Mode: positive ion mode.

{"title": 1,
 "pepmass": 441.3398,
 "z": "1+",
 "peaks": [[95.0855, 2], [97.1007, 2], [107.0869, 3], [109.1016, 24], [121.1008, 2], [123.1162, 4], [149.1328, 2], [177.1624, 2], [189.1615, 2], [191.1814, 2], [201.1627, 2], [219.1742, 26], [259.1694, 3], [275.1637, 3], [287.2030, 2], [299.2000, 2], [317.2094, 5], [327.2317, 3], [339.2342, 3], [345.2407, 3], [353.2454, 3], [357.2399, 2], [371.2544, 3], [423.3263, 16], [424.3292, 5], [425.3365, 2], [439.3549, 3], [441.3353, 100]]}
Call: The ion is C29H45O3+. tR 400 s.

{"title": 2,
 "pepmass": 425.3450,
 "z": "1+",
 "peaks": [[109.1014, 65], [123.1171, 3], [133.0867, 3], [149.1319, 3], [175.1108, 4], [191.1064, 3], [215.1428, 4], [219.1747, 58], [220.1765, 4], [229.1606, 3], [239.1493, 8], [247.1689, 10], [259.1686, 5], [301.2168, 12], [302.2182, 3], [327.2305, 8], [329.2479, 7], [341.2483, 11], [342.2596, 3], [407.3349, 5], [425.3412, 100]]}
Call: The ion is C29H45O2+. tR 363 s.

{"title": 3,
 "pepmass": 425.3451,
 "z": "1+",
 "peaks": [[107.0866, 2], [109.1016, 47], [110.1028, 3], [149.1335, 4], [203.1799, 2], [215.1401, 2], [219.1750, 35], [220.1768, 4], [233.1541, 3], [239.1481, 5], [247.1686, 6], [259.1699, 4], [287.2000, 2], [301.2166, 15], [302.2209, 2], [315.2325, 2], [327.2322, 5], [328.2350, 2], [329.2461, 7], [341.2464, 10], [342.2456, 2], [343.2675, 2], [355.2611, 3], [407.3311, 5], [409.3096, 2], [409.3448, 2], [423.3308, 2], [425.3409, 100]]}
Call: The ion is C29H45O2+. tR 366 s.

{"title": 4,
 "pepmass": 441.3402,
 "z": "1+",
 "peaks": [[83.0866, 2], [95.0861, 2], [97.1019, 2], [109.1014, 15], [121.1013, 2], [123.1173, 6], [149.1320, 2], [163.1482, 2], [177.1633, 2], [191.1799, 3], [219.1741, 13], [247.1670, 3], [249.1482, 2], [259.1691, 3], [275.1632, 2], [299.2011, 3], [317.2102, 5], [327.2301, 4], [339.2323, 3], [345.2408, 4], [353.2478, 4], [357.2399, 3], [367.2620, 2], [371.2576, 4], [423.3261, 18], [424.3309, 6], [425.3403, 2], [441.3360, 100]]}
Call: The ion is C29H45O3+. tR 407 s.

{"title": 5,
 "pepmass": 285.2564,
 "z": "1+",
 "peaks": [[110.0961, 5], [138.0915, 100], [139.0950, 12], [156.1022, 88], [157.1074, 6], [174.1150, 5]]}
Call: C16H33N2O2+; most likely C16H29NO2 as [M+NH4]+. No structure assigned. tR 389 s.
Possible structures for C16H29NO2 [M+NH4]+ (probability): CCCCCCCCOC(=O)CCCCCCC#N (in silico), p=0.14; CCCCC(CC)COC(=O)CCCCCCC#N (in silico), p=0.05; none of these, p=0.81

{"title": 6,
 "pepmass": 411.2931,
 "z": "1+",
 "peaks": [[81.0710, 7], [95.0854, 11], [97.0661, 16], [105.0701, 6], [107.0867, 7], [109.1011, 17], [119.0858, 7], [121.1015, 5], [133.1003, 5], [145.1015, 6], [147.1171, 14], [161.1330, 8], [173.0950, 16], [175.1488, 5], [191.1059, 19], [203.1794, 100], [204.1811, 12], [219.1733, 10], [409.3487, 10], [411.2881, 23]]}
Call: The ion is C27H39O3+. Class: Prenol lipids. tR 395 s.

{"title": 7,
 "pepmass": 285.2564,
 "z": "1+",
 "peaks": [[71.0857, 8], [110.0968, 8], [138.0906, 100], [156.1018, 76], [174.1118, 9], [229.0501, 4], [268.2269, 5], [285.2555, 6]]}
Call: C16H33N2O2+; most likely C16H29NO2 as [M+NH4]+. No structure assigned. tR 383 s.
Possible structures for C16H29NO2 [M+NH4]+ (probability): CCCCCCCCOC(=O)CCCCCCC#N (in silico), p=0.14; CCCCC(CC)COC(=O)CCCCCCC#N (in silico), p=0.05; none of these, p=0.81

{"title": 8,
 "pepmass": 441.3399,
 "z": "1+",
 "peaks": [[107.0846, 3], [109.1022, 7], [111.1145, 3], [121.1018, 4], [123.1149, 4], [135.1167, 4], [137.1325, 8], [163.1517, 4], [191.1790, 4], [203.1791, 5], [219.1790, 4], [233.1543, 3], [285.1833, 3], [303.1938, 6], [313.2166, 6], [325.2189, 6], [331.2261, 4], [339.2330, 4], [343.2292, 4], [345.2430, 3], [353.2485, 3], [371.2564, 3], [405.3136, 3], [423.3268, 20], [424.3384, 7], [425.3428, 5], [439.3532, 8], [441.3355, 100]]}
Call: The ion is C29H45O3+. tR 427 s.

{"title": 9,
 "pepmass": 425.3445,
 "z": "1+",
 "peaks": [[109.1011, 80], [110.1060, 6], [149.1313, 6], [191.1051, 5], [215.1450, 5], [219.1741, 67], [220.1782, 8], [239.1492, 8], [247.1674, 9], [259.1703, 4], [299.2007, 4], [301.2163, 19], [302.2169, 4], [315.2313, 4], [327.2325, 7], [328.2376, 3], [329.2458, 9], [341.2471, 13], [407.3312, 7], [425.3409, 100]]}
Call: The ion is C29H45O2+. tR 369 s.

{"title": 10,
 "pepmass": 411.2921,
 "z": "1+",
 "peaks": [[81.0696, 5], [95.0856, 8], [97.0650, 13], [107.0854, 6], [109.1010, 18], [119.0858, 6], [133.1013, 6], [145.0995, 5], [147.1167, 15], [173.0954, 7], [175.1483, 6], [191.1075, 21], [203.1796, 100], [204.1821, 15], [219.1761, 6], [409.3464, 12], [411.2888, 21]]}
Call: The ion is C27H39O3+. Class: Prenol lipids. tR 396 s.

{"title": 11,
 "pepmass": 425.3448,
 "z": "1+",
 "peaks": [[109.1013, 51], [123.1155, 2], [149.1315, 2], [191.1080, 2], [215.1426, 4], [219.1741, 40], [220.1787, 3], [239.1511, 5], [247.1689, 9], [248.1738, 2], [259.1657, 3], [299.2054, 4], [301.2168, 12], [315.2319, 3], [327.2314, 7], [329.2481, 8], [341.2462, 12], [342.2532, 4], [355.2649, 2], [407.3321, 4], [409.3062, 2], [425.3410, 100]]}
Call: The ion is C29H45O2+. tR 365 s.

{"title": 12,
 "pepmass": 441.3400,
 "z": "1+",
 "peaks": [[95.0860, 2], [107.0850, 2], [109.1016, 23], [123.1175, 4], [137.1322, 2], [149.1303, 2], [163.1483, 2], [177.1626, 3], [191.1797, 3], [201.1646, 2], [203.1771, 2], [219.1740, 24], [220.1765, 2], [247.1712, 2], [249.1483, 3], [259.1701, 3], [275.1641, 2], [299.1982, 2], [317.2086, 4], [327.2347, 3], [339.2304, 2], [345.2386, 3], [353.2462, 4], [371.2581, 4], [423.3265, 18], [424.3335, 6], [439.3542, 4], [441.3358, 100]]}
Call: The ion is C29H45O3+. tR 398 s.

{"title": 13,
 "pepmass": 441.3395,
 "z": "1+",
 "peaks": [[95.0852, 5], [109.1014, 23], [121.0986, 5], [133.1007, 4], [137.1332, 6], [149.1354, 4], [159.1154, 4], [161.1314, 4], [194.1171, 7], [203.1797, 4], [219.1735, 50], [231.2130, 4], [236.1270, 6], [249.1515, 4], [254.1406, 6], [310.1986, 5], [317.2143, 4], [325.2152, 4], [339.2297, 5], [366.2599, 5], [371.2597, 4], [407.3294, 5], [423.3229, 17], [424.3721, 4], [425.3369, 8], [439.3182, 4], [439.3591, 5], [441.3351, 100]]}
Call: The ion is C29H45O3+. tR 366 s.

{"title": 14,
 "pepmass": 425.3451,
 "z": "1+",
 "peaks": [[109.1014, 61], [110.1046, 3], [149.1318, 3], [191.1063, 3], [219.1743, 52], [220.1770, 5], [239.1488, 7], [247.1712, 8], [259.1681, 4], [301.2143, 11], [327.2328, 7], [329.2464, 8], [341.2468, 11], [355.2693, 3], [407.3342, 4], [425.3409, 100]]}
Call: The ion is C29H45O2+. tR 369 s.

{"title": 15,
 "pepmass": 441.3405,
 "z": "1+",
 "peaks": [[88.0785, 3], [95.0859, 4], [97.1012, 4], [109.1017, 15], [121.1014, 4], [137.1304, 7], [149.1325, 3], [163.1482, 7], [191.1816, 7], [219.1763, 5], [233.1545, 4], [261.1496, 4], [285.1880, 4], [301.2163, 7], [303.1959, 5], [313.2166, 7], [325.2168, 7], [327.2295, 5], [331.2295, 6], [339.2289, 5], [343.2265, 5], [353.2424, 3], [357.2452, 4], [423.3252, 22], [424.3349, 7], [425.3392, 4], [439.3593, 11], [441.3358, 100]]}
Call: The ion is C29H45O3+. tR 426 s.

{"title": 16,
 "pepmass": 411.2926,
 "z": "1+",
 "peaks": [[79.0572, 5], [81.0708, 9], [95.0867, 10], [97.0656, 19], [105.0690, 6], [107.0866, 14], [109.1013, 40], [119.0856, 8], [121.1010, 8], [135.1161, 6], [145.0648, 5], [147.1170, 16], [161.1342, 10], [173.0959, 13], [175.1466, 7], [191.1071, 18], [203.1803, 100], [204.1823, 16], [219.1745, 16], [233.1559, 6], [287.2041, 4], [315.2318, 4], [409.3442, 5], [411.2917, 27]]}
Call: The ion is C27H39O3+. Class: Prenol lipids. tR 391 s.

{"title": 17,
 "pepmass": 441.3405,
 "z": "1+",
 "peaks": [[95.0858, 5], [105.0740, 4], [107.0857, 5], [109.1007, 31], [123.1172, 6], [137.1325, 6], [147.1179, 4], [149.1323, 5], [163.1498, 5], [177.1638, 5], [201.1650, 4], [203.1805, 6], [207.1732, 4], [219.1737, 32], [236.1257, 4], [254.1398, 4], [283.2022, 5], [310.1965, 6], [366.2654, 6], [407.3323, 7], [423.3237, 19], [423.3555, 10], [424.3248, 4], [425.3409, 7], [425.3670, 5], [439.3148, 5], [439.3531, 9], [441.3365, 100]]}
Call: The ion is C29H45O3+. tR 363 s.

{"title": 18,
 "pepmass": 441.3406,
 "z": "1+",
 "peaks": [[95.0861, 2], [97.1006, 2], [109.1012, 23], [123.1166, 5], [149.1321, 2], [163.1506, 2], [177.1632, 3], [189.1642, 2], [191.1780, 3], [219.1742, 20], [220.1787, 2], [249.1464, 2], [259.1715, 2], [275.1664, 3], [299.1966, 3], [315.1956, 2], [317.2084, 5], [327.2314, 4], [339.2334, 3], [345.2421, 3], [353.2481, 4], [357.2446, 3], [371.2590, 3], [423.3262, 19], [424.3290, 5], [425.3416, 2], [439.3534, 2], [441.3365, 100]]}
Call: The ion is C29H45O3+. tR 405 s.

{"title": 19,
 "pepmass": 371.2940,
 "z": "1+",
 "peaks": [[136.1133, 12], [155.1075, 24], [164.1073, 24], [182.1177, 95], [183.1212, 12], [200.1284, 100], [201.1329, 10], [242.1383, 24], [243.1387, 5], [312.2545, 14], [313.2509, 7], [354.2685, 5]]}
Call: C20H39N2O4+; most likely C20H35NO4 as [M+NH4]+. No structure assigned. Class: Fatty Acyls. tR 394 s.

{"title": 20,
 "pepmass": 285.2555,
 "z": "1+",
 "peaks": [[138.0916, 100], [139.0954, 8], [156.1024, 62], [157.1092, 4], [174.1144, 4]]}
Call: C16H33N2O2+; most likely C16H29NO2 as [M+NH4]+. No structure assigned. tR 387 s.
Possible structures for C16H29NO2 [M+NH4]+ (probability): CCCCCCCCOC(=O)CCCCCCC#N (in silico), p=0.14; CCCCC(CC)COC(=O)CCCCCCC#N (in silico), p=0.05; none of these, p=0.81

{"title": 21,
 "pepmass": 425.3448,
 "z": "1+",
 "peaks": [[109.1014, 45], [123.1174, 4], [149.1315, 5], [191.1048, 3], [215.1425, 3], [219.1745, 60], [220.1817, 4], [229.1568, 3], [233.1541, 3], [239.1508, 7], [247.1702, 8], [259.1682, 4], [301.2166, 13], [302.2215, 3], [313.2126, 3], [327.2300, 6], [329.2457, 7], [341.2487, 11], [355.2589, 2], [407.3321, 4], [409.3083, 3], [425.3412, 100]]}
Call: The ion is C29H45O2+. tR 363 s.

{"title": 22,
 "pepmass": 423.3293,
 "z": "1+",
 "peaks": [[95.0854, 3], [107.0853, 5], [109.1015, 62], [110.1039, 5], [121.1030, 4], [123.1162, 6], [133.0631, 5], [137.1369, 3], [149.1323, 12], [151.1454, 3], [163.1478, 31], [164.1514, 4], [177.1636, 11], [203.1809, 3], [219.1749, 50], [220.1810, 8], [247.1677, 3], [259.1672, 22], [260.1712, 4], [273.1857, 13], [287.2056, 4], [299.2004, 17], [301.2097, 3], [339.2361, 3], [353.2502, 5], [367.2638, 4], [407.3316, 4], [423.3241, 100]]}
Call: Tentative composition C29H43O2+. tR 407 s.

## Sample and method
Source: Euphorbia hyssopifolia
Instrument: Maxis II q-TOF
Preparation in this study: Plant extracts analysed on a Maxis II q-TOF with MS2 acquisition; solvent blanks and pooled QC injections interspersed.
This injection: material: stem
Project: Various plant parts
Repository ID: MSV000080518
